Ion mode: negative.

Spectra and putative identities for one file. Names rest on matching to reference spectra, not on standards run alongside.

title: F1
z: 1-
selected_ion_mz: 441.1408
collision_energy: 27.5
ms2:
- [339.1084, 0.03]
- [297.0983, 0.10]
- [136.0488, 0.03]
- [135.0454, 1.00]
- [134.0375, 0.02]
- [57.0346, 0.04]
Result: Best ion formula, uncertain: C20H25O11-.
Assigned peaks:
m/z 135.0454 C8H7O2-
m/z 297.0983 C14H17O7- (loss of C6H8O4)

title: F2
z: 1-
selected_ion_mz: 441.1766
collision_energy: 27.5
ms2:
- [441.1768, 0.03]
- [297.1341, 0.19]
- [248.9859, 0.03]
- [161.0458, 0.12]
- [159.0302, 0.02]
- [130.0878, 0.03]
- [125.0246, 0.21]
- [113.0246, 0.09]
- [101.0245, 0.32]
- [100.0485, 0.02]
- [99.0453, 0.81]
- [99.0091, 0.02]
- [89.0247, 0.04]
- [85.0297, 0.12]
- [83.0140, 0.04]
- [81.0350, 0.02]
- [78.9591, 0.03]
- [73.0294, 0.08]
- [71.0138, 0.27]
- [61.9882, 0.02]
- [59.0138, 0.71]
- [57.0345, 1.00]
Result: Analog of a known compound (C=C(C(=O)OC1CC2(C)C(O)CCC(=O)C2C(O)C1C(=C)C(=O)OC)C(O)CO); mass difference +30.0106, +CH2O. That gives C21H30O10 ([M-H]-). The scaffold is a hypothesis.
Assigned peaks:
m/z 57.0345 C3H5O-
m/z 59.0138 C2H3O2-
m/z 71.0138 C3H3O2-
m/z 83.0140 C4H3O2-
m/z 85.0297 C4H5O2-
m/z 89.0247 C3H5O3-
m/z 99.0453 C5H7O2-
m/z 101.0245 C4H5O3-
m/z 113.0246 C5H5O3-
m/z 161.0458 C6H9O5-
m/z 441.1768 C21H29O10- precursor

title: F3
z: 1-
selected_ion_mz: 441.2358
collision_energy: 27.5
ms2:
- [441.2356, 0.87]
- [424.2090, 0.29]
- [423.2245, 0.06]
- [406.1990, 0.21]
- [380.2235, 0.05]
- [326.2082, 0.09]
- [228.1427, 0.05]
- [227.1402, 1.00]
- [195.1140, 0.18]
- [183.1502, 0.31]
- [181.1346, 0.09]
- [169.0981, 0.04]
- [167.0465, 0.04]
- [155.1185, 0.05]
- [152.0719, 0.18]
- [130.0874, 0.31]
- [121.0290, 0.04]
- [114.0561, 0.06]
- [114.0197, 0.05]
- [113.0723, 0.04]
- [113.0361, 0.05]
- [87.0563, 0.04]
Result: Ion C20H33N4O7-, likely [M-H]- of C20H34N4O7; structure open.
Chance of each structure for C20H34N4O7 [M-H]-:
CCC(C)C(NC(=O)C1CCCN1C(=O)C(NC(=O)C(N)CC(=O)O)C(C)C)C(=O)O (in silico), p=0.13
CC(C)CC(NC(=O)C1CCCN1C(=O)C(NC(=O)C(N)CC(=O)O)C(C)C)C(=O)O (in silico), p=0.09
other, p=0.78
Assigned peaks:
m/z 113.0361 C4H5N2O2-
m/z 113.0723 C5H9N2O-
m/z 114.0197 C4H4NO3-
m/z 114.0561 C5H8NO2-
m/z 130.0874 C6H12NO2-
m/z 152.0719 C8H10NO2-
m/z 155.1185 C8H15N2O-
m/z 167.0465 C7H7N2O3-
m/z 181.1346 C10H17N2O-
m/z 183.1502 C10H19N2O-
m/z 195.1140 C10H15N2O2-
m/z 227.1402 C11H19N2O3-
m/z 326.2082 C16H28N3O4- (loss of C4H5NO3)
m/z 406.1990 C20H28N3O6- (loss of H2O + NH3)
m/z 423.2245 C20H31N4O6- (loss of H2O)
m/z 424.2090 C20H30N3O7- (loss of NH3)
m/z 441.2356 C20H33N4O7- precursor

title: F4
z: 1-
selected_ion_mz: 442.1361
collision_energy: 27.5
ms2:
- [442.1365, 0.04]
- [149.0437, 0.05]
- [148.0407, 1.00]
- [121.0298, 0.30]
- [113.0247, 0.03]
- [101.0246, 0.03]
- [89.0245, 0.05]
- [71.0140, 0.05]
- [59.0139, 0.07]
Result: Ion C19H24NO11-, likely [M-H]- of C19H25NO11; structure open.
Chance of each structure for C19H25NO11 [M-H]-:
N#CCc1ccc(O)cc1OC1OC(COC2OCC(O)C(O)C2O)C(O)C(O)C1O (in silico), p=0.12
N#CC(OC1OC(COC2OCC(O)C(O)C2O)C(O)C(O)C1O)c1cccc(O)c1, p=0.04
N#CCc1ccc(OC2OC(COC3OCC(O)C(O)C3O)C(O)C(O)C2O)c(O)c1 (in silico), p=0.03
other, p=0.81
Assigned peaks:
m/z 59.0139 C2H3O2-
m/z 71.0140 C3H3O2-
m/z 89.0245 C3H5O3-
m/z 121.0298 C7H5O2-
m/z 148.0407 C8H6NO2-
m/z 442.1365 C19H24NO11- precursor

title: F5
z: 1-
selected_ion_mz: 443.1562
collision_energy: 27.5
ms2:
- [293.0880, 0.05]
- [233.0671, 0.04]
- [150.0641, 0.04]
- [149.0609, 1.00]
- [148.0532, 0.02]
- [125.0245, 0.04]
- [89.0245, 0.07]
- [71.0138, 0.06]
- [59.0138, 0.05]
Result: Neutral formula C20H28O11 ([M-H]-); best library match Forsythenside L, SMILES C1(O)C(COC2OCC(O)C(O)C2O)OC(Oc2ccc(CC=C)cc2O)C(O)C1O. A positional isomer or stereoisomer could give the same spectrum. Belongs to Phenol ethers.
Assigned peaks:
m/z 59.0138 C2H3O2-
m/z 71.0138 C3H3O2-
m/z 89.0245 C3H5O3-
m/z 125.0245 C6H5O3-
m/z 149.0609 C9H9O2-
m/z 233.0671 C9H13O7-
m/z 293.0880 C11H17O9- (loss of C9H10O2)

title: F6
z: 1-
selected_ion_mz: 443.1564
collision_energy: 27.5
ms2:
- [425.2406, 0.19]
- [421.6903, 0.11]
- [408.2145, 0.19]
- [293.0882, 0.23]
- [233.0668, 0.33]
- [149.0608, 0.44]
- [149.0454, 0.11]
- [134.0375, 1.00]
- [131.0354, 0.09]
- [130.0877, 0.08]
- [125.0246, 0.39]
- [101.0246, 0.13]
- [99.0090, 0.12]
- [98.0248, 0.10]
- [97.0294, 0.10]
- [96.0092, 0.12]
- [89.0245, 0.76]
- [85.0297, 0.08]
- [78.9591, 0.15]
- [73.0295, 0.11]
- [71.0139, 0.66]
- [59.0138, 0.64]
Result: Ion formula C20H27O11-; adduct and structure open. Class: Organooxygen compounds.
Assigned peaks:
m/z 59.0138 C2H3O2-
m/z 71.0139 C3H3O2-
m/z 73.0295 C3H5O2-
m/z 85.0297 C4H5O2-
m/z 89.0245 C3H5O3-
m/z 97.0294 C5H5O2-
m/z 99.0090 C4H3O3-
m/z 101.0246 C4H5O3-
m/z 125.0246 C6H5O3-
m/z 131.0354 C5H7O4-
m/z 134.0375 C8H6O2-•
m/z 149.0454 C5H9O5-
m/z 149.0608 C9H9O2-
m/z 233.0668 C9H13O7-
m/z 293.0882 C11H17O9- (loss of C9H10O2)

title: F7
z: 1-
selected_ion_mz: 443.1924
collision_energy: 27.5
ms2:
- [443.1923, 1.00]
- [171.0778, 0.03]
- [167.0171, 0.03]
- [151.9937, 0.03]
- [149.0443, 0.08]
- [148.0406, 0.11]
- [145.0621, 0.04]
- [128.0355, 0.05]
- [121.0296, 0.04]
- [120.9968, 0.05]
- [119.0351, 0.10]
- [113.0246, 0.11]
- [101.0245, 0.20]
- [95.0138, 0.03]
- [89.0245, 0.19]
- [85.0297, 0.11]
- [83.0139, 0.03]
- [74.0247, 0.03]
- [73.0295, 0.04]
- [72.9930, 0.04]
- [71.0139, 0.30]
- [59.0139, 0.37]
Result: Ion C21H31O10-, likely [M-H]- of C21H32O10; structure open. Class: Prenol lipids.
Chance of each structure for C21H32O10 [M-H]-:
dihydrophaseic acid 4-O-glucoside, CC(C=CC1(O)C2(C)COC1(C)CC(OC1OC(CO)C(O)C(O)C1O)C2)=CC(=O)O, p=0.15
other, p=0.85
Assigned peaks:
m/z 59.0139 C2H3O2-
m/z 71.0139 C3H3O2-
m/z 72.9930 C2HO3-
m/z 73.0295 C3H5O2-
m/z 83.0139 C4H3O2-
m/z 85.0297 C4H5O2-
m/z 89.0245 C3H5O3-
m/z 95.0138 C5H3O2-
m/z 101.0245 C4H5O3-
m/z 113.0246 C5H5O3-
m/z 119.0351 C4H7O4-
m/z 121.0296 C7H5O2-
m/z 443.1923 C21H31O10- precursor

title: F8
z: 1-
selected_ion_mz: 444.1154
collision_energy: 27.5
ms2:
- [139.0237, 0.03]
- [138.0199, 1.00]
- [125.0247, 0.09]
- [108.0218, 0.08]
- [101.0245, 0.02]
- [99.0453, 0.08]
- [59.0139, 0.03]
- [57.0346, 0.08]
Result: Best formula C18H23NO12 as [M-H]-; not identified further.
Assigned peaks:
m/z 57.0346 C3H5O-
m/z 99.0453 C5H7O2-
m/z 125.0247 C6H5O3-
m/z 138.0199 C6H4NO3-
